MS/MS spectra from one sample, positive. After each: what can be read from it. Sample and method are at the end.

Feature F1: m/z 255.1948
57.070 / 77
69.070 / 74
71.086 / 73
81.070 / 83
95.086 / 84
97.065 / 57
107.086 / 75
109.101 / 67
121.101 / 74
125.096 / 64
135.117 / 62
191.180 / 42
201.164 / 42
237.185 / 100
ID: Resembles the [M+H-H2O]+ spectrum of 8-hydroxy-8-(3-octyloxiran-2-yl)octanoic acid (CCCCCCCCC1OC1C(O)CCCCCCC(=O)O, m/z 297.2424); the precursor differs by -C3H6. That gives C15H27O3+. The link is tentative. RT = 4.6 min.
Annotated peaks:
- m/z 237.185 C15H25O2+ (loss of H2O)
- m/z 201.164 C15H21+ (loss of 3 H2O)
- m/z 191.180 C14H23+ (loss of CH2O2 + H2O)
- m/z 135.117 C10H15+
- m/z 109.101 C8H13+
- m/z 107.086 C8H11+
- m/z 97.065 C6H9O+
- m/z 95.086 C7H11+
- m/z 81.070 C6H9+
- m/z 71.086 C5H11+
- m/z 69.070 C5H9+
- m/z 57.070 C4H9+

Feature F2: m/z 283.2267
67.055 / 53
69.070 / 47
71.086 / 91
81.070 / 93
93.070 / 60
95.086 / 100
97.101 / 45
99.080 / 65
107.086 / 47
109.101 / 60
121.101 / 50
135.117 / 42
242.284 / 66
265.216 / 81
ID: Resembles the [M+H]+ spectrum of FA 18:3;O (m/z 295.2268); the precursor differs by -C. Likely C17H30O3, observed as [M+H]+. The formula is firmer than the structure. RT = 4.7 min.
Annotated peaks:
- m/z 265.216 C17H29O2+ (loss of H2O)
- m/z 135.117 C10H15+
- m/z 109.101 C8H13+
- m/z 107.086 C8H11+
- m/z 99.080 C6H11O+
- m/z 97.101 C7H13+
- m/z 95.086 C7H11+
- m/z 93.070 C7H9+
- m/z 81.070 C6H9+
- m/z 71.086 C5H11+
- m/z 69.070 C5H9+
- m/z 67.055 C5H7+

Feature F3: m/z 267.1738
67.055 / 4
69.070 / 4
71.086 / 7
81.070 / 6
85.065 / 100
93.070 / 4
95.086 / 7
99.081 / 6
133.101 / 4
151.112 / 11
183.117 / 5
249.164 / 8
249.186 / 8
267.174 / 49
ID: Tentative composition C19H23O+. Confidence 0.75. RT = 4.7 min.
Annotated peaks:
- m/z 267.174 C19H23O+ precursor
- m/z 249.164 C19H21+ (loss of H2O)
- m/z 183.117 C14H15+ (loss of C5H8O)
- m/z 151.112 C10H15O+
- m/z 99.081 C6H11O+
- m/z 95.086 C7H11+
- m/z 93.070 C7H9+
- m/z 85.065 C5H9O+
- m/z 81.070 C6H9+
- m/z 71.086 C5H11+
- m/z 69.070 C5H9+
- m/z 67.055 C5H7+

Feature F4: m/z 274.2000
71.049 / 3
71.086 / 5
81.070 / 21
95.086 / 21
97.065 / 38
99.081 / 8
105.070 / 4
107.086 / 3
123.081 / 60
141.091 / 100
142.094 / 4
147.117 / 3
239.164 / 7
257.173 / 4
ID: Ion C14H28NO4+, likely [M+NH4]+ of C14H24O4; structure open. Confidence 0.99. RT = 4.7 min.
Annotated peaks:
- m/z 239.164 C14H23O3+ (loss of H2O + NH3)
- m/z 141.091 C8H13O2+
- m/z 99.081 C6H11O+
- m/z 97.065 C6H9O+
- m/z 95.086 C7H11+
- m/z 81.070 C6H9+
- m/z 71.086 C5H11+

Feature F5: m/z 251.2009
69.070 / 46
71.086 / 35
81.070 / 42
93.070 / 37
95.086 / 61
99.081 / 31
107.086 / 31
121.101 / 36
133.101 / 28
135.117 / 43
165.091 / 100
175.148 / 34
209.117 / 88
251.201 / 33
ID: Ion formula C16H27O2+; adduct and structure open. Confidence 1.00. RT = 4.7 min.
Annotated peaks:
- m/z 251.201 C16H27O2+ precursor
- m/z 175.148 C13H19+ (loss of C3H8O2)
- m/z 165.091 C10H13O2+ (loss of C6H14)
- m/z 135.117 C10H15+
- m/z 107.086 C8H11+
- m/z 99.081 C6H11O+
- m/z 95.086 C7H11+
- m/z 93.070 C7H9+
- m/z 81.070 C6H9+
- m/z 71.086 C5H11+
- m/z 69.070 C5H9+

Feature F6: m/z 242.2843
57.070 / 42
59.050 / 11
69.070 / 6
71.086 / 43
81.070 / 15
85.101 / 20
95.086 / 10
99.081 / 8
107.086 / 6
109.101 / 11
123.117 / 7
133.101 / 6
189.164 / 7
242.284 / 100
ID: Ion formula C16H36N+; adduct and structure open. Confidence 1.00. RT = 4.7 min.
Annotated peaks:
- m/z 242.284 C16H36N+ precursor
- m/z 85.101 C6H13+
- m/z 71.086 C5H11+
- m/z 69.070 C5H9+
- m/z 57.070 C4H9+

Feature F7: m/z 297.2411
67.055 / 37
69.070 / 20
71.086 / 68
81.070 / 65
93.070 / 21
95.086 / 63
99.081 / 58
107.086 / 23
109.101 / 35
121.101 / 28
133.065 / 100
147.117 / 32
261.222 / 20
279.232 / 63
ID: Ion formula C18H33O3+; adduct and structure open. Confidence 1.00. RT = 4.7 min.
Annotated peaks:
- m/z 279.232 C18H31O2+ (loss of H2O)
- m/z 261.222 C18H29O+ (loss of 2 H2O)
- m/z 147.117 C11H15+
- m/z 133.065 C9H9O+
- m/z 109.101 C8H13+
- m/z 107.086 C8H11+
- m/z 99.081 C6H11O+
- m/z 95.086 C7H11+
- m/z 93.070 C7H9+
- m/z 81.070 C6H9+
- m/z 71.086 C5H11+
- m/z 69.070 C5H9+
- m/z 67.055 C5H7+

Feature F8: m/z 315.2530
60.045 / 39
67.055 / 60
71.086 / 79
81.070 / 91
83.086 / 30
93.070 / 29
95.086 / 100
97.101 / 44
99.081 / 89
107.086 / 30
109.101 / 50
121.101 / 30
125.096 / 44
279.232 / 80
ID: Ion C18H35O4+, likely [M+H]+ of C18H34O4; structure open. Confidence 0.96. RT = 4.7 min.
Annotated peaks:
- m/z 279.232 C18H31O2+ (loss of 2 H2O)
- m/z 109.101 C8H13+
- m/z 107.086 C8H11+
- m/z 99.081 C6H11O+
- m/z 97.101 C7H13+
- m/z 95.086 C7H11+
- m/z 93.070 C7H9+
- m/z 83.086 C6H11+
- m/z 81.070 C6H9+
- m/z 71.086 C5H11+
- m/z 67.055 C5H7+

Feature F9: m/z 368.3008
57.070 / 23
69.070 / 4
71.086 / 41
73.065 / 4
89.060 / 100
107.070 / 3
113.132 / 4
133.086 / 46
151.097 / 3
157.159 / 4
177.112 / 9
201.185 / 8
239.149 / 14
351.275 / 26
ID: Ion C18H42NO6+, likely [M+NH4]+ of C18H38O6; structure open. Confidence 1.00. RT = 4.8 min.
Annotated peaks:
- m/z 351.275 C18H39O6+ (loss of NH3)
- m/z 239.149 C10H23O6+
- m/z 201.185 C12H25O2+
- m/z 177.112 C8H17O4+
- m/z 157.159 C10H21O+
- m/z 89.060 C4H9O2+
- m/z 73.065 C4H9O+
- m/z 71.086 C5H11+
- m/z 69.070 C5H9+
- m/z 57.070 C4H9+
Candidates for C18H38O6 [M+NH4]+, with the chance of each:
- 3,6,9,12,15-Pentaoxatricosan-1-ol, CCCCCCCCOCCOCCOCCOCCOCCO 0.29
- CCC(C)CCCCOCCOCCOCCOCCOCCO 0.11
- something else 0.60

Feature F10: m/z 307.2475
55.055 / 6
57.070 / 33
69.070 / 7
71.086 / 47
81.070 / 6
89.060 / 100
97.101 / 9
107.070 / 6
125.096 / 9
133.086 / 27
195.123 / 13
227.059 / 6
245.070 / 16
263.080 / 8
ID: Ion formula C16H35O5+; adduct and structure open. Confidence 1.00. RT = 4.8 min.
Annotated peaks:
- m/z 195.123 C8H19O5+
- m/z 107.070 C4H11O3+
- m/z 97.101 C7H13+
- m/z 89.060 C4H9O2+
- m/z 81.070 C6H9+
- m/z 71.086 C5H11+
- m/z 69.070 C5H9+
- m/z 57.070 C4H9+
- m/z 55.055 C4H7+

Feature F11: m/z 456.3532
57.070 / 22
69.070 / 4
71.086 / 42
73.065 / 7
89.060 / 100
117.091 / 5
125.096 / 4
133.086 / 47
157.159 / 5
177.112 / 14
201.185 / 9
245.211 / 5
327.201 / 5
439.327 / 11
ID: Ion C22H50NO8+, likely [M+NH4]+ of C22H46O8; structure open. Confidence 1.00. RT = 4.8 min.
Annotated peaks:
- m/z 439.327 C22H47O8+ (loss of NH3)
- m/z 327.201 C14H31O8+
- m/z 245.211 C14H29O3+
- m/z 201.185 C12H25O2+
- m/z 177.112 C8H17O4+
- m/z 157.159 C10H21O+
- m/z 117.091 C6H13O2+
- m/z 89.060 C4H9O2+
- m/z 73.065 C4H9O+
- m/z 71.086 C5H11+
- m/z 69.070 C5H9+
- m/z 57.070 C4H9+
Candidates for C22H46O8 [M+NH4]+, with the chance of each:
- CCCCCCCCOCCOCCOCCOCCOCCOCCOCCO 0.37
- CCCCC(CC)COCCOCCOCCOCCOCCOCCOCCO 0.06
- something else 0.57

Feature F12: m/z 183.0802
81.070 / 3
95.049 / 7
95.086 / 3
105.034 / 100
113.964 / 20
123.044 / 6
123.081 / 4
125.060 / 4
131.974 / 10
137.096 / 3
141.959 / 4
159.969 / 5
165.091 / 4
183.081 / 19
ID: [M+H]+ of C13H10O: Benzophenone, O=C(c1ccccc1)c1ccccc1. Confidence 0.95. RT = 4.8 min.
Annotated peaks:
- m/z 183.081 C13H11O+ precursor
- m/z 105.034 C7H5O+ benzoyl
- m/z 95.049 C6H7O+ (loss of C7H4)
Candidates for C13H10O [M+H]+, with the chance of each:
- Benzophenone, O=C(c1ccccc1)c1ccccc1 0.95
- something else 0.05

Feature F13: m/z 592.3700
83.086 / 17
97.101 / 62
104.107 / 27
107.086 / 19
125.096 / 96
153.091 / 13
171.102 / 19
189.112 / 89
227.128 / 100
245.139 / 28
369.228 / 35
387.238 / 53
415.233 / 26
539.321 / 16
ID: Ion formula C29H54NO11+; adduct and structure open. Confidence 1.00. RT = 4.8 min.
Annotated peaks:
- m/z 539.321 C29H47O9+ (loss of 2 H2O + NH3)
- m/z 415.233 C21H35O8+
- m/z 387.238 C20H35O7+
- m/z 369.228 C20H33O6+
- m/z 245.139 C12H21O5+
- m/z 227.128 C12H19O4+
- m/z 189.112 C9H17O4+
- m/z 171.102 C9H15O3+
- m/z 153.091 C9H13O2+
- m/z 107.086 C8H11+
- m/z 97.101 C7H13+
- m/z 83.086 C6H11+

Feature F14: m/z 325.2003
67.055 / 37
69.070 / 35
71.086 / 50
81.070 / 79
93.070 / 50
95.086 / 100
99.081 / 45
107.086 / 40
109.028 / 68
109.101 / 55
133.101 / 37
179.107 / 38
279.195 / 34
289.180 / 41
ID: Ion formula C18H29O5+; adduct and structure open. Confidence 0.96. RT = 4.8 min.
Annotated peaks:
- m/z 289.180 C18H25O3+ (loss of 2 H2O)
- m/z 279.195 C17H27O3+ (loss of CH2O2)
- m/z 179.107 C11H15O2+
- m/z 109.101 C8H13+
- m/z 109.028 C6H5O2+
- m/z 107.086 C8H11+
- m/z 99.081 C6H11O+
- m/z 95.086 C7H11+
- m/z 93.070 C7H9+
- m/z 81.070 C6H9+
- m/z 71.086 C5H11+
- m/z 69.070 C5H9+
- m/z 67.055 C5H7+

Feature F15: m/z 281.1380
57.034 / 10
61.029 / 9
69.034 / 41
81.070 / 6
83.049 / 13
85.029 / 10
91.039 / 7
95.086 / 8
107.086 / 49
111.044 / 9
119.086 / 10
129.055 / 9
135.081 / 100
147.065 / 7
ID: Ion formula C15H21O5+; adduct and structure open. Confidence 1.00. RT = 4.9 min.
Annotated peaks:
- m/z 147.065 C6H11O4+
- m/z 135.081 C9H11O+
- m/z 129.055 C6H9O3+
- m/z 119.086 C9H11+
- m/z 111.044 C6H7O2+
- m/z 107.086 C8H11+
- m/z 95.086 C7H11+
- m/z 91.039 C3H7O3+
- m/z 85.029 C4H5O2+
- m/z 83.049 C5H7O+
- m/z 81.070 C6H9+
- m/z 69.034 C4H5O+
- m/z 61.029 C2H5O2+
- m/z 57.034 C3H5O+
Candidates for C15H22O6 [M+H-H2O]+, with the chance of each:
- Cc1ccc(C2OC(CO)C(O)C(C(O)CO)O2)cc1C 0.27
- Cc1ccc(C2OCC(O)C(C(O)C(O)CO)O2)cc1C 0.09
- Cc1ccc(C2OCC(O)C(C(O)C(O)CO)O2)c(C)c1 0.07
- something else 0.57

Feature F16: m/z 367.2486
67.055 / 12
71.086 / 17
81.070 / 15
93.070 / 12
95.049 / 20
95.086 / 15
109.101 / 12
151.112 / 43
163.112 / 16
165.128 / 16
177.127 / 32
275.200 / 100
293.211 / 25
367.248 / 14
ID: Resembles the [M+H-H2O]+ spectrum of FA 18:2;O3 (m/z 311.2217); the precursor differs by +C3H4O. Ion formula C21H35O5+. The link is tentative. RT = 4.9 min.
Annotated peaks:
- m/z 367.248 C21H35O5+ precursor
- m/z 293.211 C18H29O3+ (loss of C3H6O2)
- m/z 275.200 C18H27O2+ (loss of C3H8O3)
- m/z 177.127 C12H17O+
- m/z 165.128 C11H17O+
- m/z 163.112 C11H15O+
- m/z 151.112 C10H15O+
- m/z 109.101 C8H13+
- m/z 95.086 C7H11+
- m/z 95.049 C6H7O+
- m/z 93.070 C7H9+
- m/z 81.070 C6H9+
- m/z 67.055 C5H7+

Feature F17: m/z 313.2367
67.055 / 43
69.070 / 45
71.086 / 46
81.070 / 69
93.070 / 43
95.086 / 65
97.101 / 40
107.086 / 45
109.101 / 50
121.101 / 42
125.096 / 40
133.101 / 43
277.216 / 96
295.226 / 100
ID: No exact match. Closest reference: FA 18:2;O3 ([M+H-H2O]+ 311.2217), shifted by +2.0157 (+H2). Ion formula C18H33O4+. Probably two more hydrogens (a reduced form); the site is not known. The formula is firmer than the structure. RT = 4.9 min.
Annotated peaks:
- m/z 295.226 C18H31O3+ (loss of H2O)
- m/z 277.216 C18H29O2+ (loss of 2 H2O)
- m/z 109.101 C8H13+
- m/z 107.086 C8H11+
- m/z 97.101 C7H13+
- m/z 95.086 C7H11+
- m/z 93.070 C7H9+
- m/z 81.070 C6H9+
- m/z 71.086 C5H11+
- m/z 69.070 C5H9+
- m/z 67.055 C5H7+

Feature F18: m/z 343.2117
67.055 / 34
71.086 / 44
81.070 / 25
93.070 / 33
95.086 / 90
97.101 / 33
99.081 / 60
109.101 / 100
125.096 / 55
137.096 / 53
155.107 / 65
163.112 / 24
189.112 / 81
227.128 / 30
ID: Ion formula C18H31O6+; adduct and structure open. Confidence 0.96. RT = 4.9 min.
Annotated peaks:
- m/z 227.128 C12H19O4+
- m/z 189.112 C9H17O4+
- m/z 163.112 C11H15O+
- m/z 155.107 C9H15O2+
- m/z 137.096 C9H13O+
- m/z 109.101 C8H13+
- m/z 99.081 C6H11O+
- m/z 97.101 C7H13+
- m/z 95.086 C7H11+
- m/z 93.070 C7H9+
- m/z 81.070 C6H9+
- m/z 71.086 C5H11+
- m/z 67.055 C5H7+

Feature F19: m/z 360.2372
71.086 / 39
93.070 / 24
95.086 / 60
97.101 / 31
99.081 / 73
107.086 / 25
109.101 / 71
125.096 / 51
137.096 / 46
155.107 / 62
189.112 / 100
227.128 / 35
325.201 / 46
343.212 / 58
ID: Ion C18H34NO6+, likely [M+NH4]+ of C18H30O6; structure open. Confidence 0.94. RT = 4.9 min.
Annotated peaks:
- m/z 343.212 C18H31O6+ (loss of NH3)
- m/z 325.201 C18H29O5+ (loss of H2O + NH3)
- m/z 227.128 C12H19O4+
- m/z 189.112 C9H17O4+
- m/z 155.107 C9H15O2+
- m/z 137.096 C9H13O+
- m/z 109.101 C8H13+
- m/z 107.086 C8H11+
- m/z 99.081 C6H11O+
- m/z 97.101 C7H13+
- m/z 95.086 C7H11+
- m/z 93.070 C7H9+
- m/z 71.086 C5H11+

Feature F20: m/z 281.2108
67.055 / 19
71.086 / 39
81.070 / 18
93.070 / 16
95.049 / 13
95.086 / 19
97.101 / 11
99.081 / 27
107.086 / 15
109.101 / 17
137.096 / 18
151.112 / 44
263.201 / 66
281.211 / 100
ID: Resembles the [M+H-H2O]+ spectrum of FA 18:3;O2 (m/z 293.2111); the precursor differs by -C. That gives C17H29O3+. Treat the relationship as a lead only. RT = 4.9 min.
Annotated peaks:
- m/z 281.211 C17H29O3+ precursor
- m/z 263.201 C17H27O2+ (loss of H2O)
- m/z 151.112 C10H15O+
- m/z 137.096 C9H13O+
- m/z 109.101 C8H13+
- m/z 107.086 C8H11+
- m/z 99.081 C6H11O+
- m/z 97.101 C7H13+
- m/z 95.086 C7H11+
- m/z 95.049 C6H7O+
- m/z 93.070 C7H9+
- m/z 81.070 C6H9+
- m/z 71.086 C5H11+
- m/z 67.055 C5H7+

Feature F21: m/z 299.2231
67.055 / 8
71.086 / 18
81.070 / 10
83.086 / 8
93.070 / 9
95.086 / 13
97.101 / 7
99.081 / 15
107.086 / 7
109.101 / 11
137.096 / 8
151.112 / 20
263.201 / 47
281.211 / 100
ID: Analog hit: FA 18:2;O | [M+H]+ | delta +1.9793 | +O -CH2. So [M+H]+ of C17H30O4. The scaffold is a hypothesis. RT = 4.9 min.
Annotated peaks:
- m/z 281.211 C17H29O3+ (loss of H2O)
- m/z 263.201 C17H27O2+ (loss of 2 H2O)
- m/z 151.112 C10H15O+
- m/z 137.096 C9H13O+
- m/z 109.101 C8H13+
- m/z 107.086 C8H11+
- m/z 99.081 C6H11O+
- m/z 97.101 C7H13+
- m/z 95.086 C7H11+
- m/z 93.070 C7H9+
- m/z 83.086 C6H11+
- m/z 81.070 C6H9+
- m/z 71.086 C5H11+
- m/z 67.055 C5H7+

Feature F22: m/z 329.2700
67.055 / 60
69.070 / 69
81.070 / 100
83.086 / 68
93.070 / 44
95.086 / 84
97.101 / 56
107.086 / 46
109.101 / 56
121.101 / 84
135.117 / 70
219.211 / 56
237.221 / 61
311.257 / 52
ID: Lipid MG 16:1 (C19H36O4, [M+H]+); chains and positions are not fixed. Confidence 0.97. RT = 4.9 min.
Annotated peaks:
- m/z 311.257 C19H35O3+ (loss of H2O)
- m/z 237.221 C16H29O+ (loss of C3H8O3)
- m/z 219.211 C16H27+
- m/z 135.117 C10H15+
- m/z 109.101 C8H13+
- m/z 107.086 C8H11+
- m/z 97.101 C7H13+
- m/z 95.086 C7H11+
- m/z 93.070 C7H9+
- m/z 83.086 C6H11+
- m/z 81.070 C6H9+
- m/z 69.070 C5H9+
- m/z 67.055 C5H7+

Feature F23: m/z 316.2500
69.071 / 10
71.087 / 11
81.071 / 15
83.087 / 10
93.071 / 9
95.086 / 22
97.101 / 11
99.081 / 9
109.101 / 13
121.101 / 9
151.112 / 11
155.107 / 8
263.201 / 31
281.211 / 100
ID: Ion C17H34NO4+, likely [M+NH4]+ of C17H30O4; structure open. Confidence 0.99. RT = 4.9 min.
Annotated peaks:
- m/z 281.211 C17H29O3+ (loss of H2O + NH3)
- m/z 263.201 C17H27O2+ (loss of 2 H2O + NH3)
- m/z 155.107 C9H15O2+
- m/z 151.112 C10H15O+
- m/z 109.101 C8H13+
- m/z 99.081 C6H11O+
- m/z 97.101 C7H13+
- m/z 95.086 C7H11+

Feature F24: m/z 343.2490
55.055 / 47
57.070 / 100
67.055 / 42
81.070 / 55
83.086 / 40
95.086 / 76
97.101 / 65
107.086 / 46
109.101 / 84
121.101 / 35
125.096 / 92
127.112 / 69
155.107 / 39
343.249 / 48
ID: Ion formula C19H35O5+; adduct and structure open. Confidence 1.00. RT = 4.9 min.
Annotated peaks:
- m/z 343.249 C19H35O5+ precursor
- m/z 155.107 C9H15O2+
- m/z 127.112 C8H15O+
- m/z 109.101 C8H13+
- m/z 107.086 C8H11+
- m/z 97.101 C7H13+
- m/z 95.086 C7H11+
- m/z 83.086 C6H11+
- m/z 81.070 C6H9+
- m/z 67.055 C5H7+
- m/z 57.070 C4H9+
- m/z 55.055 C4H7+

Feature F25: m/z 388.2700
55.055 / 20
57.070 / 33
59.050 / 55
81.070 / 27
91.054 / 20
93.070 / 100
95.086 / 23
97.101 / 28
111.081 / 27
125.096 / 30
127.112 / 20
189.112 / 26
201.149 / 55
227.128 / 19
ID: Tentative composition C20H38NO6+. Confidence 0.63. RT = 5.0 min.
Annotated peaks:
- m/z 227.128 C12H19O4+
- m/z 201.149 C11H21O3+
- m/z 189.112 C9H17O4+
- m/z 127.112 C8H15O+
- m/z 111.081 C7H11O+
- m/z 97.101 C7H13+
- m/z 95.086 C7H11+
- m/z 93.070 C7H9+
- m/z 91.054 C7H7+
- m/z 81.070 C6H9+
- m/z 59.050 C3H7O+
- m/z 57.070 C4H9+
- m/z 55.055 C4H7+

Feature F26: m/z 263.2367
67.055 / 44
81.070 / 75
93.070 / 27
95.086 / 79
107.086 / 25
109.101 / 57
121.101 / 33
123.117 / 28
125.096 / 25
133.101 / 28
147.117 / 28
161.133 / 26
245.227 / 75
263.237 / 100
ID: Ion formula C18H31O+; adduct and structure open. Confidence 1.00. RT = 5.0 min.
Annotated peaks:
- m/z 263.237 C18H31O+ precursor
- m/z 245.227 C18H29+ (loss of H2O)
- m/z 161.133 C12H17+
- m/z 147.117 C11H15+
- m/z 123.117 C9H15+
- m/z 109.101 C8H13+
- m/z 107.086 C8H11+
- m/z 95.086 C7H11+
- m/z 93.070 C7H9+
- m/z 81.070 C6H9+
- m/z 67.055 C5H7+

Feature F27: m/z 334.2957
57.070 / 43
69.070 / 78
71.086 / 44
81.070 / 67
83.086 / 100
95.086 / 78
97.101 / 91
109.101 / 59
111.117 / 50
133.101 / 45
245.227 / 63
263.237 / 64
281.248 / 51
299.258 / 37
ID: C18H36O4, [M+NH4]+: 9,10-Dihydroxystearic acid or an isomer (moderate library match). CCCCCCCCC(O)C(O)CCCCCCCC(=O)O Lipid shorthand: FA 18:0;O2. The spectrum does not place double bonds or branches. RT = 5.0 min.
Annotated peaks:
- m/z 299.258 C18H35O3+ (loss of H2O + NH3)
- m/z 281.248 C18H33O2+ (loss of 2 H2O + NH3)
- m/z 263.237 C18H31O+ (loss of H9NO3)
- m/z 245.227 C18H29+ (loss of H11NO4)
- m/z 109.101 C8H13+
- m/z 97.101 C7H13+
- m/z 95.086 C7H11+
- m/z 83.086 C6H11+
- m/z 81.070 C6H9+
- m/z 71.086 C5H11+
- m/z 69.070 C5H9+
- m/z 57.070 C4H9+

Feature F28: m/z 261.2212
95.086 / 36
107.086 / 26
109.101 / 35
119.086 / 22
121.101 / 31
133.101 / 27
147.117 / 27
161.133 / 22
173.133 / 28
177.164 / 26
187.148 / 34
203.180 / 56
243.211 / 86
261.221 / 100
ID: Ion formula C18H29O+; adduct and structure open. Confidence 1.00. RT = 5.0 min.
Annotated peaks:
- m/z 261.221 C18H29O+ precursor
- m/z 243.211 C18H27+ (loss of H2O)
- m/z 203.180 C15H23+ (loss of C3H6O)
- m/z 187.148 C14H19+ (loss of C4H10O)
- m/z 177.164 C13H21+ (loss of C5H8O)
- m/z 173.133 C13H17+ (loss of C5H12O)
- m/z 161.133 C12H17+
- m/z 147.117 C11H15+
- m/z 119.086 C9H11+
- m/z 109.101 C8H13+
- m/z 107.086 C8H11+
- m/z 95.086 C7H11+

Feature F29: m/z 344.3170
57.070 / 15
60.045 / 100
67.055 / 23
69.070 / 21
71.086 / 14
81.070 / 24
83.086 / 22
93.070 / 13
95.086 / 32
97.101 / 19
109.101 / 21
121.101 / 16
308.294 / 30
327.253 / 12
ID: Ion C20H42NO3+, likely [M+H]+ of C20H41NO3; structure open. Confidence 0.97. RT = 5.0 min.
Annotated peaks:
- m/z 308.294 C20H38NO+ (loss of 2 H2O)
- m/z 109.101 C8H13+
- m/z 97.101 C7H13+
- m/z 95.086 C7H11+
- m/z 93.070 C7H9+
- m/z 83.086 C6H11+
- m/z 81.070 C6H9+
- m/z 71.086 C5H11+
- m/z 69.070 C5H9+
- m/z 67.055 C5H7+
- m/z 60.045 C2H6NO+
- m/z 57.070 C4H9+

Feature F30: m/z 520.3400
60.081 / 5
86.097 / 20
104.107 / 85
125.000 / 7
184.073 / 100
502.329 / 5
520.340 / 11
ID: Level 3: LPC 18:2 | C26H50NO7P | [M+H]+. Double-bond position and branching are not determined. RT = 5.0 min.
Annotated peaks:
- m/z 520.340 C26H51NO7P+ precursor
- m/z 502.329 C26H49NO6P+ (loss of H2O)
- m/z 184.073 C5H15NO4P+
- m/z 125.000 C2H6O4P+
- m/z 104.107 C5H14NO+
- m/z 86.097 C5H12N+
- m/z 60.081 C3H10N+

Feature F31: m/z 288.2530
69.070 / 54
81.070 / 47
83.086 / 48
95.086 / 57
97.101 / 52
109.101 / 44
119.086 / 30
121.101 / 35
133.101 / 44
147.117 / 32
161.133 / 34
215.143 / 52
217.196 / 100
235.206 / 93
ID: Ion C16H34NO3+, likely [M+NH4]+ of C16H30O3; structure open. Confidence 0.97. RT = 5.0 min.
Annotated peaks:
- m/z 235.206 C16H27O+ (loss of 2 H2O + NH3)
- m/z 217.196 C16H25+ (loss of H9NO3)
- m/z 147.117 C11H15+
- m/z 119.086 C9H11+
- m/z 109.101 C8H13+
- m/z 97.101 C7H13+
- m/z 95.086 C7H11+
- m/z 83.086 C6H11+
- m/z 81.070 C6H9+
- m/z 69.070 C5H9+

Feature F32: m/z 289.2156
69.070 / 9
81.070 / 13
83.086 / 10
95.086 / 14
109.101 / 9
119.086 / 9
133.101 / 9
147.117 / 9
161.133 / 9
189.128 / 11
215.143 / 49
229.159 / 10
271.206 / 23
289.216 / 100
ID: Ion formula C19H29O2+; adduct and structure open. Confidence 1.00. RT = 5.1 min.
Annotated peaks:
- m/z 289.216 C19H29O2+ precursor
- m/z 271.206 C19H27O+ (loss of H2O)
- m/z 229.159 C16H21O+ (loss of C3H8O)
- m/z 215.143 C15H19O+ (loss of C4H10O)
- m/z 189.128 C13H17O+
- m/z 161.133 C12H17+
- m/z 147.117 C11H15+
- m/z 119.086 C9H11+
- m/z 109.101 C8H13+
- m/z 95.086 C7H11+
- m/z 83.086 C6H11+
- m/z 81.070 C6H9+
- m/z 69.070 C5H9+

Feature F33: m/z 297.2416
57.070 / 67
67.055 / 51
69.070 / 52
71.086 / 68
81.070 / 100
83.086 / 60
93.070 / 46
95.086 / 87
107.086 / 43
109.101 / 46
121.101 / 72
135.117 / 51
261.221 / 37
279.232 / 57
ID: Ion formula C18H33O3+; adduct and structure open. Confidence 1.00. RT = 5.1 min.
Annotated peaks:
- m/z 279.232 C18H31O2+ (loss of H2O)
- m/z 261.221 C18H29O+ (loss of 2 H2O)
- m/z 135.117 C10H15+
- m/z 109.101 C8H13+
- m/z 107.086 C8H11+
- m/z 95.086 C7H11+
- m/z 93.070 C7H9+
- m/z 83.086 C6H11+
- m/z 81.070 C6H9+
- m/z 71.086 C5H11+
- m/z 69.070 C5H9+
- m/z 67.055 C5H7+
- m/z 57.070 C4H9+

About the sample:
Sample origin: Homo sapiens
Instrument: Q Exactive
Extract: ethanol-water (9:1)
Clinical group: healthy
Method: C18 positive ESI, Q Exactive
Material: arm skin
Study: Amerindians UrbanizationGradient
Accession: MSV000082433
